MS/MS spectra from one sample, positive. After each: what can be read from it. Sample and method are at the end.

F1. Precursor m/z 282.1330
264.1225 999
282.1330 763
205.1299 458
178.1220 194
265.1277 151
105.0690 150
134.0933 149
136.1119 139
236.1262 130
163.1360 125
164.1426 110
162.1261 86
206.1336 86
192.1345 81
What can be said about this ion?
Ion formula C14H20NO5+; adduct and structure open. RT = 2.9 min.
Annotated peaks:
105.0690 C8H9+
136.1119 C9H14N+
163.1360 C11H17N+•
164.1426 C11H18N+
178.1220 C11H16NO+
236.1262 C13H18NO3+ (loss of CH2O2)
264.1225 C14H18NO4+ (loss of H2O)
282.1330 C14H20NO5+ precursor

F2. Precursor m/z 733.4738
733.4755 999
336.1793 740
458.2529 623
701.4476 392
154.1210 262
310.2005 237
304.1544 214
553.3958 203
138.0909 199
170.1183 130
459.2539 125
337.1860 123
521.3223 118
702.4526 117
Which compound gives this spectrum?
Likely formula C39H64N4O9 ([M+H]+, ion C39H65N4O9+). RT = 3.0 min.
Annotated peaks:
138.0909 C8H12NO+
304.1544 C17H22NO4+
310.2005 C17H28NO4+
336.1793 C18H26NO5+
458.2529 C26H36NO6+
521.3223 C28H45N2O7+
701.4476 C38H61N4O8+ (loss of CH4O)
733.4755 C39H65N4O9+ precursor

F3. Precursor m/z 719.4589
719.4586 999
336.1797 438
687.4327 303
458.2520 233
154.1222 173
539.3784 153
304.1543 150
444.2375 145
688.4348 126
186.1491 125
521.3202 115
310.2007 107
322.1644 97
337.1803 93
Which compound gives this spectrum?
Likely formula C38H62N4O9 ([M+H]+, ion C38H63N4O9+). Class: Peptidomimetics. RT = 3.0 min.
Annotated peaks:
154.1222 C9H16NO+
186.1491 C10H20NO2+
304.1543 C17H22NO4+
310.2007 C17H28NO4+
322.1644 C17H24NO5+
336.1797 C18H26NO5+
444.2375 C25H34NO6+
458.2520 C26H36NO6+
521.3202 C28H45N2O7+
539.3784 C28H51N4O6+
687.4327 C37H59N4O8+ (loss of CH4O)
719.4586 C38H63N4O9+ precursor

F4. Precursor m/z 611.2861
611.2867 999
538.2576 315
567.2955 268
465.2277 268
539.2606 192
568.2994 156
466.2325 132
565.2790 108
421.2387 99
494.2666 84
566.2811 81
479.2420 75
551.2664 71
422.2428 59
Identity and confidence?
Likely formula C35H38N4O6 ([M+H]+, ion C35H39N4O6+). RT = 5.5 min.
Annotated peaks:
422.2428 C25H32N3O3+
465.2277 C29H29N4O2+
479.2420 C30H31N4O2+
494.2666 C33H36NO3+
538.2576 C34H36NO5+ (loss of CH3N3O)
539.2606 C32H35N4O4+ (loss of C3H4O2)
551.2664 C33H35N4O4+ (loss of C2H4O2)
565.2790 C34H37N4O4+ (loss of CH2O2)
567.2955 C34H39N4O4+ (loss of CO2)
611.2867 C35H39N4O6+ precursor

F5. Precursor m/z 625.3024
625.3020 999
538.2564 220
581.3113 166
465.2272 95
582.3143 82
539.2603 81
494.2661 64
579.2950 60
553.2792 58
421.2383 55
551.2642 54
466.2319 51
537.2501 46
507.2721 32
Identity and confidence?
Likely formula C36H40N4O6 ([M+H]+, ion C36H41N4O6+). Class: Tetrapyrroles and derivatives. RT = 6.0 min.
Annotated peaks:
466.2319 C26H32N3O5+
537.2501 C32H33N4O4+ (loss of C4H8O2)
538.2564 C34H36NO5+ (loss of C2H5N3O)
551.2642 C33H35N4O4+ (loss of C3H6O2)
553.2792 C33H37N4O4+ (loss of C3H4O2)
579.2950 C35H39N4O4+ (loss of CH2O2)
581.3113 C35H41N4O4+ (loss of CO2)
625.3020 C36H41N4O6+ precursor

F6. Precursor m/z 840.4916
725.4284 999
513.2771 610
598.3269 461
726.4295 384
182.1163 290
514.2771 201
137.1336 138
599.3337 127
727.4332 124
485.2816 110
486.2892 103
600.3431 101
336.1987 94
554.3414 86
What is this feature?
Likely formula C45H69N5O8S ([M+H]+, ion C45H70N5O8S+). RT = 6.0 min.
Chance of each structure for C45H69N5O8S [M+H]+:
Apratoxin A, CCC(C)C1C(=O)N2CCCC2C(=O)OC(C(C)(C)C)CC(C)CC(O)C(C)C2=NC(C=C(C)C(=O)NC(Cc3ccc(OC)cc3)C(=O)N(C)C(C)C(=O)N1C)CS2 0.43
COc1ccc(CC2NC(=O)C(C)=CC3CSC(=N3)C(C)C(O)CC(C)CC(C(C)(C)C)OC(=O)C3CCCN3C(=O)C(CC(C)C)N(C)C(=O)C(C)N(C)C2=O)cc1 0.05
none of these 0.52
Annotated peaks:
182.1163 C10H16NO2+
336.1987 C19H30NO2S+
513.2771 C29H41N2O4S+

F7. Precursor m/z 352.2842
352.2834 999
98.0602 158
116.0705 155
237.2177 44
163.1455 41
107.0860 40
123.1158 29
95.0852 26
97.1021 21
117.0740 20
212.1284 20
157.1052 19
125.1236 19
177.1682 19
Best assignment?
Ion formula C21H38NO3+; adduct and structure open. RT = 6.8 min.
Annotated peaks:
95.0852 C7H11+
98.0602 C5H8NO+
107.0860 C8H11+
116.0705 C5H10NO2+
123.1158 C9H15+
212.1284 C11H18NO3+
352.2834 C21H38NO3+ precursor

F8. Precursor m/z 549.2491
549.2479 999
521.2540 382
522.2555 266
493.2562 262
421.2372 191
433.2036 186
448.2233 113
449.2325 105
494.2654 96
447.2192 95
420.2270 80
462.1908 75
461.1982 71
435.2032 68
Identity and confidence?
Ion formula C33H33N4O4+; adduct and structure open. This ion alone may not settle the call. RT = 7.3 min.
Annotated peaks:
433.2036 C30H27NO2+•
447.2192 C31H29NO2+•
449.2325 C29H29N4O+
462.1908 C30H26N2O3+•
493.2562 C31H33N4O2+ (loss of C2O2)
521.2540 C32H33N4O3+ (loss of CO)
549.2479 C33H33N4O4+ precursor

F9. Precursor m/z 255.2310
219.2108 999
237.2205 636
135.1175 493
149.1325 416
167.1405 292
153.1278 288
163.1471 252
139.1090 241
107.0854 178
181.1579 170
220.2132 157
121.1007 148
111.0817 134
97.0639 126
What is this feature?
Ion formula C16H31O2+; adduct and structure open. RT = 7.4 min.
Annotated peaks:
97.0639 C6H9O+
107.0854 C8H11+
121.1007 C9H13+
153.1278 C10H17O+
181.1579 C12H21O+ (loss of C4H10O)
219.2108 C16H27+ (loss of 2 H2O)
237.2205 C16H29O+ (loss of H2O)

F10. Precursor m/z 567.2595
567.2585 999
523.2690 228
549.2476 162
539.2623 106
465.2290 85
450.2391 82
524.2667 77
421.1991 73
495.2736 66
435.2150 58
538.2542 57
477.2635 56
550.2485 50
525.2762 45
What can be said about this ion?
Likely formula C33H34N4O5 ([M+H]+, ion C33H35N4O5+). RT = 7.4 min.
Annotated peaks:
477.2635 C31H33N4O+ (loss of C2H2O4)
495.2736 C31H35N4O2+ (loss of C2O3)
523.2690 C32H35N4O3+ (loss of CO2)
538.2542 C32H34N4O4+•
539.2623 C32H35N4O4+ (loss of CO)
549.2476 C33H33N4O4+ (loss of H2O)
567.2585 C33H35N4O5+ precursor

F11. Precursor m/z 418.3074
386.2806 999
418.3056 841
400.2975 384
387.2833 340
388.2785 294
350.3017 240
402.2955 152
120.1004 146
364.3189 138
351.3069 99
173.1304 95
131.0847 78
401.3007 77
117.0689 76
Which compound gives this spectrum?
Likely formula C23H44ClNO3 ([M+H]+, ion C23H45ClNO3+). Class: Fatty Acyls. RT = 7.6 min.
Chance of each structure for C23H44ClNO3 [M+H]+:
Columbamide H, CCCCCCCCC(Cl)CCCCC=CCCC(=O)N(C)C(CO)COC 0.10
none of these 0.90
Annotated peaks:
117.0689 C9H9+
131.0847 C10H11+
364.3189 C23H42NO2+ (loss of H3ClO)
386.2806 C22H41ClNO2+ (loss of CH4O)
400.2975 C23H43ClNO2+ (loss of H2O)
418.3056 C23H45ClNO3+ precursor

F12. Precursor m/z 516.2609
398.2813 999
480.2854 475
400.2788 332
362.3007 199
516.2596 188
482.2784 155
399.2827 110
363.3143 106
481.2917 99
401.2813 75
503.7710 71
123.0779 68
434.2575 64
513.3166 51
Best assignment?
Likely formula C25H45Cl2NO4 ([M+Na]+, ion C25H45Cl2NNaO4+). RT = 8.0 min.
Chance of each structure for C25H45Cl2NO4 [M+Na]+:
Columbamide F, COCC(COC(C)=O)N(C)C(=O)CCC=CCCCCC(Cl)CCCCCCCCCl 0.30
none of these 0.70
Annotated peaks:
123.0779 C6H12NaO+
362.3007 C21H41NNaO2+
398.2813 C23H41ClNO2+
434.2575 C23H42Cl2NO2+ (loss of C2H3NaO2)
480.2854 C25H44ClNNaO4+ (loss of HCl)
516.2596 C25H45Cl2NNaO4+ precursor

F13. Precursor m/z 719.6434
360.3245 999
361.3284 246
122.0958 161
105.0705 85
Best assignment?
Ion formula C48H83N2O2+; adduct and structure open. RT = 9.0 min.
Annotated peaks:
105.0705 C8H9+
122.0958 C8H12N+
360.3245 C24H42NO+

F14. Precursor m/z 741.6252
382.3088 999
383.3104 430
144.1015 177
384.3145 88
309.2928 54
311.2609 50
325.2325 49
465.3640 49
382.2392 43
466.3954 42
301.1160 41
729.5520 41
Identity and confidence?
Ion formula C48H82N2NaO2+; adduct and structure open. This ion alone may not settle the call. RT = 9.0 min.
Annotated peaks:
144.1015 C7H14NO2+

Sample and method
Organism: Alcyonacea (coral)
Acquired on: maXis 4G
Study design: Extracts of coral samples and some cyanobacterial collections were profiled by LC-MS/MS for a GNPS molecular networking survey.
Preparation in this study: Extracts analysed on a maXis 4G Q-TOF mass spectrometer.
Method: maXis 4G, LC-MS/MS
Material: coral extract
Study: SIO coral
MassIVE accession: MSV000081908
